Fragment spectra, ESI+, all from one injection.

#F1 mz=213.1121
93.070  75 (C7H9+)
107.086  217 (C8H11+)
125.096  393 (C8H13O+)
135.081  146 (C9H11O+)
139.075  50
153.055  52
153.091  999 (C9H13O2+)
163.075  92 (C10H11O2+)
167.107  63 (C10H15O2+)
171.102  53 (C9H15O3+)
181.086  212 (C10H13O3+)
195.102  70 (C11H15O3+)
199.097  111 (C10H15O4+)
213.112  82 (precursor)
What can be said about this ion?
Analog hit: Genipin | COC(=O)C1=COC(O)C2C(CO)=CCC12 | [M+H-H2O]+ | delta +4.0313 | +H4. That gives C11H17O4+. The scaffold is a hypothesis. tR 13.5 min.

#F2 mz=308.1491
138.092  37 (C8H12NO+)
150.091  184 (C9H12NO+)
153.055  51 (C8H9O3+)
202.123  47 (C13H16NO+)
230.117  93 (C14H16NO2+)
248.091  40
248.128  60 (C14H18NO3+)
258.113  701 (C15H16NO3+)
262.143  53
276.087  48
276.123  296 (C15H18NO4+)
290.102  71
290.137  78
308.149  999 (precursor)
Identity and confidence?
Ion C16H22NO5+, likely [M+H]+ of C16H21NO5; structure open. tR 13.5 min.

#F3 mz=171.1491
69.070  180 (C5H9+)
72.045  154 (C3H6NO+)
83.086  157 (C6H11+)
89.071  321 (C3H9N2O+)
93.070  119 (C7H9+)
97.065  80 (C6H9O+)
107.086  116 (C8H11+)
111.044  108
111.080  148 (C7H11O+)
125.096  208 (C8H13O+)
135.117  86
153.091  174
153.127  94
171.149  999 (precursor)
Which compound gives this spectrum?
Ion C9H19N2O+, likely [M+H]+ of C9H18N2O; structure open. tR 13.5 min.
Possible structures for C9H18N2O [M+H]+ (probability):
3-Cyclohexyl-1,1-dimethylurea, CN(C)C(=O)NC1CCCCC1 (22%)
other (78%)

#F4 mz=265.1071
149.060  173 (C9H9O2+)
163.075  211 (C10H11O2+)
177.091  111 (C11H13O2+)
187.076  94 (C12H11O2+)
191.070  842 (C11H11O3+)
204.102  98
205.086  192 (C12H13O3+)
205.123  87
219.102  109 (C13H15O3+)
219.138  98
233.081  999 (C13H13O4+)
247.096  96 (C14H15O4+)
247.133  113
265.107  310 (precursor)
Identity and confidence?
Ion formula C14H17O5+; adduct and structure open. tR 13.6 min.

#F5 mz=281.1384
161.096  329 (C11H13O+)
175.076  292 (C11H11O2+)
175.112  324 (C12H15O+)
189.091  365 (C12H13O2+)
203.071  315 (C12H11O3+)
203.107  462 (C13H15O2+)
217.122  411 (C14H17O2+)
221.081  440 (C12H13O4+)
221.117  627 (C13H17O3+)
235.097  349 (C13H15O4+)
235.133  543 (C14H19O3+)
249.111  277
263.128  859 (C15H19O4+)
281.139  999 (precursor)
What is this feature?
Ion formula C15H21O5+; adduct and structure open. tR 13.6 min.

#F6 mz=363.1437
215.107  236 (C14H15O2+)
229.122  256 (C15H17O2+)
239.107  221 (C16H15O2+)
243.102  289 (C15H15O3+)
257.117  355 (C16H17O3+)
271.133  280 (C17H19O3+)
285.112  322 (C17H17O4+)
299.128  383 (C18H19O4+)
303.121  339
317.138  444 (C18H21O5+)
344.981  215
345.133  550 (C19H21O6+)
345.168  332
363.144  999 (precursor)
What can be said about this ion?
Ion formula C19H23O7+; adduct and structure open. tR 13.6 min.

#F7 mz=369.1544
203.107  491 (C13H15O2+)
217.086  618 (C13H13O3+)
231.102  671 (C14H15O3+)
245.118  764 (C15H17O3+)
259.097  510 (C15H15O4+)
273.112  719 (C16H17O4+)
277.107  569 (C15H17O5+)
291.123  990 (C16H19O5+)
305.138  941 (C17H21O5+)
319.117  619 (C17H19O6+)
323.148  663
333.133  678 (C18H21O6+)
337.126  579
351.143  999 (C18H23O7+)
Annotation?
Ion C18H25O8+, likely [M+H]+ of C18H24O8; structure open. tR 13.6 min.

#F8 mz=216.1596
93.070  22
121.101  129 (C9H13+)
123.081  157 (C8H11O+)
124.084  33
135.117  75 (C10H15+)
138.100  34
145.101  20
152.079  56
153.128  43 (C10H17O+)
163.112  212 (C11H15O+)
166.095  70
181.122  999 (C11H17O2+)
184.105  24
199.133  157 (C11H19O3+)
Identity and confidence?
Ion C11H22NO3+, likely [M+NH4]+ of C11H18O3; structure open. tR 13.6 min.
Possible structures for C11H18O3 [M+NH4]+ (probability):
5-(6-oxoheptyl)oxolan-2-one, CC(=O)CCCCCC1CCC(=O)O1 (30%)
undecane-2,5,10-trione, CC(=O)CCCCC(=O)CCC(C)=O (12%)
CC(=O)CCCCC1OC(=O)CC1C (in silico) (4%)
other (54%)

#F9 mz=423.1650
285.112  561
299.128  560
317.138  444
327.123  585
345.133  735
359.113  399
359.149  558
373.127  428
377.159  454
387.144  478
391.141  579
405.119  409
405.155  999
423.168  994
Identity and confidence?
Unassigned. tR 13.6 min.

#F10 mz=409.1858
257.117  597 (C16H17O3+)
271.097  576
285.112  731
303.122  646
313.107  542 (C18H17O5+)
331.118  999 (C18H19O6+)
345.133  826 (C19H21O6+)
345.168  548
349.126  504
363.143  741 (C19H23O7+)
373.165  609 (C21H25O6+)
377.124  639
391.139  938
391.175  690 (C21H27O7+)
What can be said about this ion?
Ion C21H29O8+, likely [M+H]+ of C21H28O8; structure open. tR 13.6 min.

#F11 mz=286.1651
95.086  53 (C7H11+)
104.071  729 (C4H10NO2+)
109.101  70 (C8H13+)
137.096  375 (C9H13O+)
139.076  144 (C8H11O2+)
165.091  999 (C10H13O2+)
183.102  60 (C10H15O3+)
226.144  76 (C12H20NO3+)
240.160  118 (C13H22NO3+)
251.129  50 (C14H19O4+)
254.139  211 (C13H20NO4+)
268.155  234 (C14H22NO4+)
269.139  51 (C14H21O5+)
286.165  423 (precursor)
Best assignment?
Ion formula C14H24NO5+; adduct and structure open. tR 13.6 min.

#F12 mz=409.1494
271.096  460 (C16H15O4+)
285.112  532 (C17H17O4+)
303.123  509 (C17H19O5+)
313.107  485 (C18H17O5+)
331.117  811 (C18H19O6+)
345.133  607 (C19H21O6+)
349.127  458
359.112  469 (C19H19O7+)
363.144  615 (C19H23O7+)
373.165  489
377.121  453
391.139  973 (C20H23O8+)
391.176  577
409.150  999 (precursor)
What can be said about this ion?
Ion C20H25O9+, likely [M+H]+ of C20H24O9; structure open. tR 13.6 min.

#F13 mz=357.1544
201.091  546
205.086  470 (C12H13O3+)
219.102  696 (C13H15O3+)
233.117  745 (C14H17O3+)
247.097  702 (C14H15O4+)
261.113  851 (C15H17O4+)
265.107  618 (C14H17O5+)
279.087  497 (C14H15O6+)
279.123  999 (C15H19O5+)
289.107  509 (C16H17O5+)
293.139  665 (C16H21O5+)
307.118  775 (C16H19O6+)
325.128  552 (C16H21O7+)
339.141  568
What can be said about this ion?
Ion C17H25O8+, likely [M+H]+ of C17H24O8; structure open. tR 13.7 min.

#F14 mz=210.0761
154.050  999 (C7H8NO3+)
168.066  25
178.087  26
196.061  550 (C9H10NO4+)
210.076  853 (precursor)
What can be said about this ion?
Ion C10H12NO4+, likely [M+H]+ of C10H11NO4; structure open. tR 13.7 min.

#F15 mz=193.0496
59.049  29
105.070  33
119.086  31
133.029  999 (C8H5O2+)
133.065  38
133.101  40
147.081  35
147.117  24
151.076  33
165.055  31
165.091  44
175.076  32
175.112  27
193.050  139 (precursor)
Best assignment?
Ion C10H9O4+, likely [M+H]+ of C10H8O4; structure open. tR 13.7 min.

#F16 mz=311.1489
191.107  430 (C12H15O2+)
205.086  648 (C12H13O3+)
205.122  423 (C13H17O2+)
215.107  444 (C14H15O2+)
219.102  425 (C13H15O3+)
233.081  512 (C13H13O4+)
233.118  724 (C14H17O3+)
247.133  533 (C15H19O3+)
251.092  478 (C13H15O5+)
251.128  429 (C14H19O4+)
261.112  507 (C15H17O4+)
275.128  503 (C16H19O4+)
293.138  999 (C16H21O5+)
311.149  679 (precursor)
What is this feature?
Ion formula C16H23O6+; adduct and structure open. tR 13.7 min.

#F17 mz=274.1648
107.049  146 (C7H7O+)
109.065  302 (C7H9O+)
153.055  197
161.096  46 (C11H13O+)
165.091  999 (C10H13O2+)
167.070  713
179.070  38
179.107  94 (C11H15O2+)
207.102  112 (C12H15O3+)
221.118  47 (C13H17O3+)
225.077  57
225.112  387 (C12H17O4+)
239.128  601 (C13H19O4+)
257.139  80 (C13H21O5+)
Annotation?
Ion C13H24NO5+, likely [M+NH4]+ of C13H20O5; structure open. tR 13.8 min.

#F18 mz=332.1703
107.049  135 (C7H7O+)
135.044  88 (C8H7O2+)
153.055  341 (C8H9O3+)
167.070  999 (C9H11O3+)
191.070  120
223.096  89 (C12H15O4+)
251.092  81 (C13H15O5+)
265.107  567 (C14H17O5+)
269.138  64 (C14H21O5+)
283.118  72 (C14H19O6+)
297.133  176 (C15H21O6+)
314.141  55
315.143  57
332.167  143 (precursor)
What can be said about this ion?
Ion C15H26NO7+, likely [M+NH4]+ of C15H22O7; structure open. tR 13.8 min.

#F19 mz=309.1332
59.049  242 (C3H7O+)
189.091  381 (C12H13O2+)
203.107  507 (C13H15O2+)
217.086  291 (C13H13O3+)
217.123  326 (C14H17O2+)
231.102  524 (C14H15O3+)
245.117  350 (C15H17O3+)
249.112  502 (C14H17O4+)
259.097  269 (C15H15O4+)
263.128  552 (C15H19O4+)
277.107  328 (C15H17O5+)
291.123  626 (C16H19O5+)
291.159  281
309.133  999 (precursor)
What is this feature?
Ion C16H21O6+, likely [M+H]+ of C16H20O6; structure open. tR 13.8 min.

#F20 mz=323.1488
203.107  340 (C13H15O2+)
217.086  445 (C13H13O3+)
217.122  387 (C14H17O2+)
231.102  355 (C14H15O3+)
245.081  318 (C14H13O4+)
245.117  571 (C15H17O3+)
259.133  446 (C16H19O3+)
263.091  368 (C14H15O5+)
263.128  398 (C15H19O4+)
277.107  338 (C15H17O5+)
277.144  438 (C16H21O4+)
287.128  329 (C17H19O4+)
305.138  757 (C17H21O5+)
323.149  999 (precursor)
Which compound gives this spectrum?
Ion C17H23O6+, likely [M+H]+ of C17H22O6; structure open. tR 13.8 min.

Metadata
Listed for the study as a whole: Synechococcus, environmental samples
Acquired on: Q Exactive HF
Preparation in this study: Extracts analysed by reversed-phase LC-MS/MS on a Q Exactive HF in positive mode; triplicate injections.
Run details: method: positive mode LC-MS/MS, Q Exactive HF
Data set: DOM Interlab-LCMS 2021 - Lab24
Tags: InterLab Study, DOM
